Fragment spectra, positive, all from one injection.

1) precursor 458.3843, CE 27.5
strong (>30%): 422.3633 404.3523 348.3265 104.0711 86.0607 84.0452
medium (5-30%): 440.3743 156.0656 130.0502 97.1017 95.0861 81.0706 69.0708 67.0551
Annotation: C26H52NO5+; most likely C26H51NO5 as [M+H]+. No structure assigned. Estimated probability 0.96.
Assigned peaks: m/z 67.0551 C5H7+; m/z 69.0708 C5H9+; m/z 81.0706 C6H9+; m/z 84.0452 C4H6NO+; m/z 86.0607 C4H8NO+; m/z 95.0861 C7H11+; m/z 97.1017 C7H13+; m/z 104.0711 C4H10NO2+; m/z 130.0502 C5H8NO3+; m/z 156.0656 C7H10NO3+; m/z 348.3265 C23H42NO+ (C3H10O4 lost); m/z 404.3523 C26H46NO2+ (3 H2O lost); m/z 422.3633 C26H48NO3+ (2 H2O lost); m/z 440.3743 C26H50NO4+ (H2O lost)

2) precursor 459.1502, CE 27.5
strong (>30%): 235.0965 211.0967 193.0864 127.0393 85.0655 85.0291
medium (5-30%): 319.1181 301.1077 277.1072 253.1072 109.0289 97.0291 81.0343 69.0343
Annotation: C20H27O12+; most likely C20H26O12 as [M+H]+. No structure assigned. Estimated probability 0.95.
Assigned peaks: m/z 69.0343 C4H5O+; m/z 81.0343 C5H5O+; m/z 85.0291 C4H5O2+; m/z 85.0655 C5H9O+; m/z 97.0291 C5H5O2+; m/z 109.0289 C6H5O2+; m/z 127.0393 C6H7O3+; m/z 193.0864 C11H13O3+; m/z 211.0967 C11H15O4+; m/z 235.0965 C13H15O4+; m/z 253.1072 C13H17O5+; m/z 277.1072 C15H17O5+ (C5H10O7 lost); m/z 301.1077 C17H17O5+ (C3H10O7 lost); m/z 319.1181 C17H19O6+ (C3H8O6 lost)

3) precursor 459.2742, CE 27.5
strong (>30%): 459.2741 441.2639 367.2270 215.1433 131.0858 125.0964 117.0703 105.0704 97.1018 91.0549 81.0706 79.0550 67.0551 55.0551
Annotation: Ion formula C27H39O6+; adduct and structure open. Estimated probability 0.95.
Assigned peaks: m/z 55.0551 C4H7+; m/z 67.0551 C5H7+; m/z 79.0550 C6H7+; m/z 81.0706 C6H9+; m/z 91.0549 C7H7+; m/z 97.1018 C7H13+; m/z 105.0704 C8H9+; m/z 117.0703 C9H9+; m/z 125.0964 C8H13O+; m/z 131.0858 C10H11+; m/z 215.1433 C15H19O+; m/z 367.2270 C24H31O3+ (C3H8O3 lost); m/z 441.2639 C27H37O5+ (H2O lost); m/z 459.2741 C27H39O6+ (precursor)

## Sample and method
Species named by the depositors: Rhynchosia volubilis
MS platform: Q Exactive
Data set: Reference metabolome of Rhynchosia volubilis, several tissues, redundant spectra removed
